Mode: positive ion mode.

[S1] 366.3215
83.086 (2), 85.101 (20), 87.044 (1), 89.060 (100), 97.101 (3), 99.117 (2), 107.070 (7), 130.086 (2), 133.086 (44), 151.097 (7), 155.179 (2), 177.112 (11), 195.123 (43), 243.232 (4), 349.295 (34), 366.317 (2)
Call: Likely formula C19H40O5 ([M+NH4]+, ion C19H44NO5+). Class: Organooxygen compounds. RT 10.7 min.
Ranked candidates for C19H40O5 [M+NH4]+: 2-[2-[2-(2-undecoxyethoxy)ethoxy]ethoxy]ethanol, CCCCCCCCCCCOCCOCCOCCOCCO (0.49) | none of these (0.51)
Assigned peaks: 349.295 C19H41O5+ | 195.123 C8H19O5+ | 151.097 C6H15O4+ | 107.070 C4H11O3+ | 85.101 C6H13+

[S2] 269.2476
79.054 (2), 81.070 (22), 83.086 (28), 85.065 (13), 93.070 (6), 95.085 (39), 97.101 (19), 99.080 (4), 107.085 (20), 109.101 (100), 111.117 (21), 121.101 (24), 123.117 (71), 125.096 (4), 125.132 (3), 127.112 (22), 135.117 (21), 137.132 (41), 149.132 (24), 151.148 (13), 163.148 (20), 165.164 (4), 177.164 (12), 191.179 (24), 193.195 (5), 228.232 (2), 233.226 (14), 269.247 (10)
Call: Likely formula C17H32O2 ([M+H]+, ion C17H33O2+). RT 10.5 min.
Assigned peaks: 269.247 C17H33O2+ precursor | 233.226 C17H29+ | 193.195 C14H25+ | 191.179 C14H23+ | 151.148 C11H19+ | 137.132 C10H17+ | 135.117 C10H15+ | 127.112 C8H15O+ | 123.117 C9H15+ | 111.117 C8H15+ | 109.101 C8H13+ | 107.085 C8H11+ | 99.080 C6H11O+ | 97.101 C7H13+ | 95.085 C7H11+ | 93.070 C7H9+ | 85.065 C5H9O+ | 83.086 C6H11+ | 81.070 C6H9+

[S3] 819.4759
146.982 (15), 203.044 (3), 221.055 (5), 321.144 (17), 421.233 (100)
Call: The ion is C36H78NaO14P2+. RT 10.5 min.
Assigned peaks: 421.233 C18H39NaO7P+ | 321.144 C12H27NaO6P+ | 221.055 C6H15NaO5P+

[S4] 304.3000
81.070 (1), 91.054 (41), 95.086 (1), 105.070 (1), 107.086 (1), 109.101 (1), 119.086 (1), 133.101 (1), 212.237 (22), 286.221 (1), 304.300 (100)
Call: The ion is C21H38N+. RT 10.7 min.
Assigned peaks: 304.300 C21H38N+ precursor | 212.237 C14H30N+ | 91.054 C7H7+

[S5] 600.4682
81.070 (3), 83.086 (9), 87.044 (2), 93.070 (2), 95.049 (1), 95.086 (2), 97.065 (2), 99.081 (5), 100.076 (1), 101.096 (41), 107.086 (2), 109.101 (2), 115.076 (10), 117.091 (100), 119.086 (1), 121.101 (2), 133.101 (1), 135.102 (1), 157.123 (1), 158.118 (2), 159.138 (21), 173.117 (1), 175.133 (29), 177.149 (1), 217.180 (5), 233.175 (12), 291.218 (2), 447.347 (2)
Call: Likely formula C30H62O10 ([M+NH4]+, ion C30H66NO10+). RT 10.4 min.
Ranked candidates for C30H62O10 [M+NH4]+: CC(O)COC(C)COC(C)COC(C)COC(C)COC(C)COC(C)COC(C)COC(C)COC(C)C (in silico) (0.12) | none of these (0.88)
Assigned peaks: 233.175 C12H25O4+ | 217.180 C12H25O3+ | 175.133 C9H19O3+ | 159.138 C9H19O2+ | 117.091 C6H13O2+ | 115.076 C6H11O2+ | 101.096 C6H13O+ | 99.081 C6H11O+ | 83.086 C6H11+

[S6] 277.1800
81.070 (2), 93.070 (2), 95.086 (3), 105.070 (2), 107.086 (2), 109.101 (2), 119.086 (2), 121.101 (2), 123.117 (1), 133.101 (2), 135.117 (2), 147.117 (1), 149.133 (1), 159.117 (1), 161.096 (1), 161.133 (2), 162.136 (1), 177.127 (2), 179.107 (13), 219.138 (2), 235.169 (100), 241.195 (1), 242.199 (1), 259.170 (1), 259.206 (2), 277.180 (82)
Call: The ion is C17H25O3+. RT 10.4 min.
Assigned peaks: 277.180 C17H25O3+ precursor | 235.169 C15H23O2+ | 179.107 C11H15O2+

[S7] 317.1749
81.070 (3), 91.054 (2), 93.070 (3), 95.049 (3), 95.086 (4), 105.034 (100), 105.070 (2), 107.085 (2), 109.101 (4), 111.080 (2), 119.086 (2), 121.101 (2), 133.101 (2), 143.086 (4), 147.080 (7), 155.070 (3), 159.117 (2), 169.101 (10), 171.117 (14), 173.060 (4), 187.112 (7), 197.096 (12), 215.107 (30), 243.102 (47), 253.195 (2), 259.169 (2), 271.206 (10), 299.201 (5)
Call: The ion is C19H25O4+. RT 10.5 min.
Assigned peaks: 243.102 C15H15O3+ | 215.107 C14H15O2+ | 197.096 C14H13O+ | 187.112 C13H15O+ | 171.117 C13H15+ | 169.101 C13H13+ | 147.080 C10H11O+ | 143.086 C11H11+ | 105.034 C7H5O+

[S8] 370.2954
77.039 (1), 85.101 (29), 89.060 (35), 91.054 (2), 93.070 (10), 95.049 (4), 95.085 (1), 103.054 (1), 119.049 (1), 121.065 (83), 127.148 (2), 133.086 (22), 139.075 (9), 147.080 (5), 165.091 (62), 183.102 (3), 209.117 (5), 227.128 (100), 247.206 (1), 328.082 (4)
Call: Likely formula C21H36O4 ([M+NH4]+, ion C21H40NO4+). Class: Phenol ethers. RT 10.7 min.
Ranked candidates for C21H36O4 [M+NH4]+: CCCCCCC(C)(C)c1ccc(OCCOCCOCCO)cc1 (0.29) | none of these (0.71)
Assigned peaks: 227.128 C12H19O4+ | 165.091 C10H13O2+ | 147.080 C10H11O+ | 139.075 C8H11O2+ | 121.065 C8H9O+ | 95.049 C6H7O+ | 93.070 C7H9+ | 85.101 C6H13+

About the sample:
Source given for the study: environmental samples
Mass spectrometer: Q Exactive
Preparation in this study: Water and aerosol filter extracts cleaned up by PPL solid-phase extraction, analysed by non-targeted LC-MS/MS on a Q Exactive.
Material: aerosol filter extract
Dataset: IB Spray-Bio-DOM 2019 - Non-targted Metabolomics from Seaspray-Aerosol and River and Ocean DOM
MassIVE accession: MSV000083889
